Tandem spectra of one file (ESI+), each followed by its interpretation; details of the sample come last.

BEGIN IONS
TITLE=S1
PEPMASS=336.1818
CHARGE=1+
176.0714 999 C10H10NO2+
130.0647 782 C9H8N+
222.0764 513 C11H12NO4+
290.1759 301 C17H24NO3+
223.0829 97
103.0553 74 C8H7+
192.1034 74
173.0471 49
93.0704 49 C7H9+
317.2172 46
277.1685 42
162.1263 41
83.0855 40 C6H11+
208.1358 39
155.1079 38
177.0707 35
131.0655 34
151.0656 34
END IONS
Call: Ion C18H26NO5+, likely [M+H]+ of C18H25NO5; structure open. Class: Carboxylic acids and derivatives. (p = 0.95). RT 194 s.
Chance of each structure for C18H25NO5 [M+H]+: CCCCCC(=O)CC(NC(Cc1ccccc1)C(=O)O)C(=O)O (in silico), p=0.17 | something else, p=0.83

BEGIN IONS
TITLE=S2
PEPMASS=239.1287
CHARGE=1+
163.0762 999 C10H11O2+
105.0332 870 C7H5O+
164.0794 121
106.0375 56
124.0842 23
END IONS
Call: Ion C13H19O4+, likely [M+H]+ of C13H18O4; structure open. (p = 1.00). RT 207 s.
Chance of each structure for C13H18O4 [M+H]+: 1-(2-hydroxypropoxy)propan-2-yl benzoate, CC(O)COCC(C)OC(=O)c1ccccc1, p=0.30 | 3-(3-hydroxypropoxy)propyl benzoate, O=C(OCCCOCCCO)c1ccccc1, p=0.12 | 2-(2-hydroxypropoxy)propyl benzoate, CC(O)COC(C)COC(=O)c1ccccc1, p=0.06 | 1-(1-hydroxypropan-2-yloxy)propan-2-yl benzoate, CC(CO)OCC(C)OC(=O)c1ccccc1, p=0.06 | 2-(1-hydroxypropan-2-yloxy)propyl benzoate, CC(CO)OC(C)COC(=O)c1ccccc1, p=0.03 | something else, p=0.43

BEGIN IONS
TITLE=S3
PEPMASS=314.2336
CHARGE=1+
314.2351 999 C17H32NO4+ (precursor)
85.0281 943 C4H5O2+
149.0597 937 C9H9O2+
255.1577 365
105.0333 214 C7H5O+
153.1267 139 C10H17O+
144.1033 139
157.0492 102 C7H9O4+
209.1218 72
150.0629 54
253.1351 49
255.1105 49
312.2215 47
247.0915 47
127.1116 45 C8H15O+
212.0950 41
227.1187 39
91.0545 37
END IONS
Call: acylcarnitine; CAR 10:1; C17H31NO4; [M+H]+. RT 200 s.

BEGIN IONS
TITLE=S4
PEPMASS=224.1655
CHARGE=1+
134.0965 999 C9H12N+
143.1076 405 C8H15O2+
206.1546 370 C13H20NO+
125.0970 233 C8H13O+
224.1638 149 C13H22NO2+ (precursor)
94.0644 144 C6H8N+
84.0801 113 C5H10N+
109.1012 90 C8H13+
122.0954 89
146.0964 88 C10H12N+
188.1447 86
93.0692 82 C7H9+
120.0797 73
105.0350 63
145.0891 58
117.0670 55
144.1110 55
135.0995 53
END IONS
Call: Ion C13H22NO2+, likely [M+H]+ of C13H21NO2; structure open. (p = 0.92). RT 213 s.

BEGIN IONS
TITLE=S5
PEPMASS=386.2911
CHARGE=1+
386.2915 999 C21H40NO5+ (precursor)
85.0279 382 C4H5O2+
353.2489 44
95.0849 44 C7H11+
189.1628 34
81.0697 32 C6H9+
207.1765 27
371.2579 26
109.1013 21 C8H13+
144.1033 19
133.1012 18 C10H13+
159.1177 17 C12H15+
105.0726 17
119.0845 17
309.2044 17
183.1173 15 C14H15+
185.1347 15
123.1178 15
END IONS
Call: Level 3: CAR 14:1;O | C21H39NO5 | [M+H]+. RT 208 s.

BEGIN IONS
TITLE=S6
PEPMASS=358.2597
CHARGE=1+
358.2605 999 C19H36NO5+ (precursor)
95.0851 233 C7H11+
81.0694 182 C6H9+
155.1430 170 C10H19O+
137.1328 96 C10H17+
299.1850 55 C16H27O5+
163.0747 49 C10H11O2+
356.2634 44
105.0330 42 C7H5O+
85.0279 37 C4H5O2+
96.0894 28
144.1032 22
138.1407 16
83.0849 15 C6H11+
145.0551 15
159.1173 14 C12H15+
121.0986 12
106.0382 12
END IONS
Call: Ion formula C19H36NO5+; adduct and structure open. (p = 1.00). RT 206 s.

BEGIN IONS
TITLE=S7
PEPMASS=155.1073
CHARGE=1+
95.0859 999 C7H11+
155.1080 978 C9H15O2+ (precursor)
109.1010 715 C8H13+
137.0958 379 C9H13O+
85.0286 293 C4H5O2+
99.0798 255 C6H11O+
93.0704 227 C7H9+
119.0860 212 C9H11+
127.1123 143 C8H15O+
113.0588 113
99.0431 72
101.0601 64 C5H9O2+
81.0342 60 C5H5O+
81.0669 58
95.0497 44 C6H7O+
97.0649 43 C6H9O+
91.0551 40
138.0998 37
END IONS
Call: Ion C9H15O2+, likely [M+H]+ of C9H14O2; structure open. (p = 0.92). RT 193 s.
Chance of each structure for C9H14O2 [M+H]+: 5-pent-1-enyloxolan-2-one, CCCC=CC1CCC(=O)O1, p=0.14 | 5-(3-methylbut-1-enyl)oxolan-2-one, CC(C)C=CC1CCC(=O)O1, p=0.04 | something else, p=0.82

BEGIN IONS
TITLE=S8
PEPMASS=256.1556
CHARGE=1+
163.0760 999 C10H11O2+
105.0335 417 C7H5O+
117.0915 173 C6H13O2+
164.0805 121
206.0889 35
239.1304 34
197.0119 33
106.0370 27
179.0028 25
123.0448 23
215.0264 23
197.0820 21
END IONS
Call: Ion C13H22NO4+, likely [M+NH4]+ of C13H18O4; structure open. Class: Benzene and substituted derivatives. (p = 1.00). RT 214 s.
Chance of each structure for C13H18O4 [M+NH4]+: 1-(2-hydroxypropoxy)propan-2-yl benzoate, CC(O)COCC(C)OC(=O)c1ccccc1, p=0.28 | 1-(1-hydroxypropan-2-yloxy)propan-2-yl benzoate, CC(CO)OCC(C)OC(=O)c1ccccc1, p=0.09 | 2-(2-hydroxypropoxy)propyl benzoate, CC(O)COC(C)COC(=O)c1ccccc1, p=0.07 | 2-(1-hydroxypropan-2-yloxy)propyl benzoate, CC(CO)OC(C)COC(=O)c1ccccc1, p=0.03 | something else, p=0.53

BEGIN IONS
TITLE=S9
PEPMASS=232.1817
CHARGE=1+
232.1817 999 C14H22N3+ (precursor)
95.0601 150 C5H7N2+
150.1275 54 C10H16N+
138.1276 40 C9H16N+
94.0649 16 C6H8N+
162.1023 13 C9H12N3+
155.1076 10
151.1303 10
96.0618 10
215.1563 9
82.0530 9
113.0988 7
109.1013 6
188.1459 6
203.1552 5
164.1456 5
108.0816 5
END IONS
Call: Ion C14H22N3+, likely [M+H]+ of C14H21N3; structure open. (p = 0.82). RT 194 s.

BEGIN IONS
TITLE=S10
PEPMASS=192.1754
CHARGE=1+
192.1750 999 C13H22N+ (precursor)
122.0969 309 C8H12N+
148.1144 52
136.1130 46 C9H14N+
170.1728 40
109.0968 36
120.0763 35
143.0862 34
133.0526 33
96.0902 32
97.9943 32
107.0858 31 C8H11+
162.9746 30
129.0704 29
155.0402 28
79.0222 26
99.0793 26
157.0183 26
END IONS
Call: Ion formula C13H22N+; adduct and structure open. (p = 0.98). RT 197 s.

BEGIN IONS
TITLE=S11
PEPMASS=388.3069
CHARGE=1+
388.3072 999 C21H42NO5+ (precursor)
85.0281 288 C4H5O2+
311.2234 137 C18H31O4+
353.2497 39
230.1402 31
209.1928 22
144.1026 22 C7H14NO2+
312.2284 22
371.2550 18
355.2617 15
191.1822 14
245.1546 13
121.1022 12 C9H13+
93.0699 11
335.2396 10
133.1021 9
336.2410 9
145.1019 9
END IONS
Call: Lipid: CAR 14:0;O (C21H41NO5, [M+H]+). RT 221 s.

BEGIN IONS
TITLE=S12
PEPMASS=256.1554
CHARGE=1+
163.0761 999 C10H11O2+
105.0339 230 C7H5O+
164.0800 102
117.0901 102
236.1027 43
109.1005 35
118.0936 33
236.0709 24
239.1334 24
83.0510 23
82.9805 21
97.0134 21
129.0690 21
81.0703 21
140.0124 21
231.9444 21
235.1282 21
85.1015 20
END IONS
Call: Ion C13H22NO4+, likely [M+NH4]+ of C13H18O4; structure open. (p = 0.93). RT 215 s.
Chance of each structure for C13H18O4 [M+NH4]+: 1-(2-hydroxypropoxy)propan-2-yl benzoate, CC(O)COCC(C)OC(=O)c1ccccc1, p=0.28 | 1-(1-hydroxypropan-2-yloxy)propan-2-yl benzoate, CC(CO)OCC(C)OC(=O)c1ccccc1, p=0.09 | 2-(2-hydroxypropoxy)propyl benzoate, CC(O)COC(C)COC(=O)c1ccccc1, p=0.07 | 2-(1-hydroxypropan-2-yloxy)propyl benzoate, CC(CO)OC(C)COC(=O)c1ccccc1, p=0.03 | something else, p=0.53

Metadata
Organism or sample type: Homo sapiens
Acquired on: maXis
Clinical group: rotavirus vaccine responder
Recent antibiotic use: <6 months
Material: stool
Extract: ethanol extraction
Dataset: CMI - UVA Fecal Metabolomics 10.11.2018
